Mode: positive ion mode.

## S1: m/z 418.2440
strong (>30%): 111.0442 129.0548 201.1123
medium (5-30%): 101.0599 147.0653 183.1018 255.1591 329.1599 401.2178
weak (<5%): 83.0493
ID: Level 3: C20H32O8 | [M+NH4]+ | (AA-BD)2 cylic or isomer | O=C1CCCCC(=O)OCCCCOC(=O)CCCCC(=O)OCCCCO1. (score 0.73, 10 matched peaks). Eluted at 732 s.
Annotated peaks: 83.0493 C5H7O+; 101.0599 C5H9O2+; 111.0442 C6H7O2+; 129.0548 C6H9O3+; 147.0653 C6H11O4+; 183.1018 C10H15O3+; 201.1123 C10H17O4+; 255.1591 C14H23O4+; 401.2178 C20H33O8+ (loss of NH3)

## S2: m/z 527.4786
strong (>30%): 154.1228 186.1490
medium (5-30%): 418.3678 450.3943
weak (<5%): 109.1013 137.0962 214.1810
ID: Ion formula probably C31H63N2O4+. Estimated probability 0.51. Eluted at 732 s.
Annotated peaks: 109.1013 C8H13+; 137.0962 C9H13O+; 154.1228 C9H16NO+; 186.1490 C10H20NO2+; 214.1810 C12H24NO2+; 450.3943 C28H52NO3+ (loss of C3H11NO)

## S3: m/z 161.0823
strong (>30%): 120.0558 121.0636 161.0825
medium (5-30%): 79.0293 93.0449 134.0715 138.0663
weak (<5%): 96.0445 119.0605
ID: Composition C8H9N4+; not identified further. Estimated probability 1.00. Eluted at 733 s.
Annotated peaks: 79.0293 C4H3N2+ (loss of C4H6N2); 93.0449 C5H5N2+ (loss of C3H4N2); 119.0605 C7H7N2+ (loss of CH2N2); 120.0558 C6H6N3+ (loss of C2H3N); 121.0636 C6H7N3+•; 134.0715 C7H8N3+ (loss of HCN); 161.0825 C8H9N4+ (precursor)

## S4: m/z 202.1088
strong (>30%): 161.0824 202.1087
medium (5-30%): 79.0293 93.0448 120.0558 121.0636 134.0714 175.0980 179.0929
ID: Composition C10H12N5+; not identified further. Estimated probability 0.99. Eluted at 733 s.
Annotated peaks: 79.0293 C4H3N2+; 93.0448 C5H5N2+; 120.0558 C6H6N3+ (loss of C4H6N2); 134.0714 C7H8N3+ (loss of C3H4N2); 161.0824 C8H9N4+ (loss of C2H3N); 175.0980 C9H11N4+ (loss of HCN); 202.1087 C10H12N5+ (precursor)

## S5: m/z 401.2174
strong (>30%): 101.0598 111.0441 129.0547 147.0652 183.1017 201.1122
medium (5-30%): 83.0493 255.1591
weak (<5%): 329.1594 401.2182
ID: Composition C20H33O8+; not identified further. Likely class: Carboxylic acids and derivatives. Estimated probability 1.00. Eluted at 734 s.
Annotated peaks: 83.0493 C5H7O+; 101.0598 C5H9O2+; 111.0441 C6H7O2+; 129.0547 C6H9O3+; 147.0652 C6H11O4+; 183.1017 C10H15O3+; 201.1122 C10H17O4+; 255.1591 C14H23O4+; 329.1594 C16H25O7+ (loss of C4H8O); 401.2182 C20H33O8+ (precursor)

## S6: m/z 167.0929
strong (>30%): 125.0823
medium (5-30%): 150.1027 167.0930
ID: Ion C7H11N4O+, likely [M+H]+ of C7H10N4O; structure open. Likely class: Organonitrogen compounds. Estimated probability 0.95. Eluted at 734 s.
Annotated peaks: 125.0823 C5H9N4+ (loss of C2H2O); 167.0930 C7H11N4O+ (precursor)
Candidates for C7H10N4O [M+H]+, with the chance of each: CC(=O)Nc1nc(C)nc(C)n1 (in silico) 0.06; CC(=O)Nc1nnc(C)c(C)n1 (in silico) 0.05; N-[6-(methylamino)pyrimidin-4-yl]acetamide, CNc1cc(NC(C)=O)ncn1 0.04; something else 0.85

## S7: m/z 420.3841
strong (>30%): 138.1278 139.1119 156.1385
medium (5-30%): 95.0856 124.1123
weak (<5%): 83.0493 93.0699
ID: Composition C27H50NO2+; not identified further. Estimated probability 0.97. Eluted at 735 s.
Annotated peaks: 83.0493 C5H7O+; 93.0699 C7H9+; 95.0856 C7H11+; 124.1123 C8H14N+; 138.1278 C9H16N+; 139.1119 C9H15O+; 156.1385 C9H18NO+

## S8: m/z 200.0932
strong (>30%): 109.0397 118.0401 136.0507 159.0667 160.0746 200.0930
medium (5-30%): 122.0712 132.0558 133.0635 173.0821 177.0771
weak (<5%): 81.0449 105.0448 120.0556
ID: Composition C10H10N5+; not identified further. Estimated probability 0.93. Eluted at 735 s.
Annotated peaks: 81.0449 C4H5N2+; 105.0448 C6H5N2+ (loss of C4H5N3); 118.0401 C6H4N3+ (loss of C4H6N2); 120.0556 C6H6N3+ (loss of C4H4N2); 122.0712 C6H8N3+ (loss of C4H2N2); 132.0558 C7H6N3+ (loss of C3H4N2); 133.0635 C7H7N3+•; 159.0667 C8H7N4+ (loss of C2H3N); 160.0746 C8H8N4+•; 173.0821 C9H9N4+ (loss of HCN); 200.0930 C10H10N5+ (precursor)

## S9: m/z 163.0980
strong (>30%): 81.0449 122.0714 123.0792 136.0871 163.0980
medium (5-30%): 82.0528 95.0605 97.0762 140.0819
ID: Composition C8H11N4+; not identified further. Estimated probability 1.00. Eluted at 735 s.
Annotated peaks: 81.0449 C4H5N2+ (loss of C4H6N2); 95.0605 C5H7N2+ (loss of C3H4N2); 97.0762 C5H9N2+ (loss of C3H2N2); 122.0714 C6H8N3+ (loss of C2H3N); 123.0792 C6H9N3+•; 136.0871 C7H10N3+ (loss of HCN); 163.0980 C8H11N4+ (precursor)

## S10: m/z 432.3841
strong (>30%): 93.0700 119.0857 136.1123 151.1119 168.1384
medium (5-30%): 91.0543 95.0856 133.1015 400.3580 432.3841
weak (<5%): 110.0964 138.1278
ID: Composition C28H50NO2+; not identified further. Estimated probability 1.00. Eluted at 735 s.
Annotated peaks: 91.0543 C7H7+; 93.0700 C7H9+; 95.0856 C7H11+; 110.0964 C7H12N+; 119.0857 C9H11+; 133.1015 C10H13+; 136.1123 C9H14N+; 138.1278 C9H16N+; 151.1119 C10H15O+; 168.1384 C10H18NO+; 400.3580 C27H46NO+ (loss of CH4O); 432.3841 C28H50NO2+ (precursor)

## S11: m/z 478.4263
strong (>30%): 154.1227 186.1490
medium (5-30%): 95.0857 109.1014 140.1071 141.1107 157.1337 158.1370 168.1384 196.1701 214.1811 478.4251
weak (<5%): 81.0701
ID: Composition C30H56NO3+; not identified further. Estimated probability 0.93. Eluted at 736 s.
Annotated peaks: 81.0701 C6H9+; 95.0857 C7H11+; 109.1014 C8H13+; 140.1071 C8H14NO+; 154.1227 C9H16NO+; 168.1384 C10H18NO+; 186.1490 C10H20NO2+; 196.1701 C12H22NO+; 214.1811 C12H24NO2+; 478.4251 C30H56NO3+ (precursor)

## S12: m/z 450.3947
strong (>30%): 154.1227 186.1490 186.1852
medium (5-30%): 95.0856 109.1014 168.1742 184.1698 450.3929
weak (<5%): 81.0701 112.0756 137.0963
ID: Ion C28H52NO3+, likely [M+H]+ of C28H51NO3; structure open. Estimated probability 0.94. Eluted at 737 s.
Annotated peaks: 81.0701 C6H9+; 95.0856 C7H11+; 109.1014 C8H13+; 112.0756 C6H10NO+; 137.0963 C9H13O+; 154.1227 C9H16NO+; 168.1742 C11H22N+; 184.1698 C11H22NO+; 186.1490 C10H20NO2+; 186.1852 C11H24NO+; 450.3929 C28H52NO3+ (precursor)
Candidates for C28H51NO3 [M+H]+, with the chance of each: CCCCCCCCC=CCCCCCCCC(=O)NCC1(CC(=O)OC)CCCCC1 (in silico) 0.15; something else 0.85

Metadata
Source given for the study: environmental samples
Mass spectrometer: Q Exactive
Study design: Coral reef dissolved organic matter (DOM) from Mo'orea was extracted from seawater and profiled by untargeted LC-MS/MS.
Setting: coral reef, Mo'orea
Material: seawater DOM (PPL extract)
Method: Q Exactive LC-MS/MS, PPL extract
Data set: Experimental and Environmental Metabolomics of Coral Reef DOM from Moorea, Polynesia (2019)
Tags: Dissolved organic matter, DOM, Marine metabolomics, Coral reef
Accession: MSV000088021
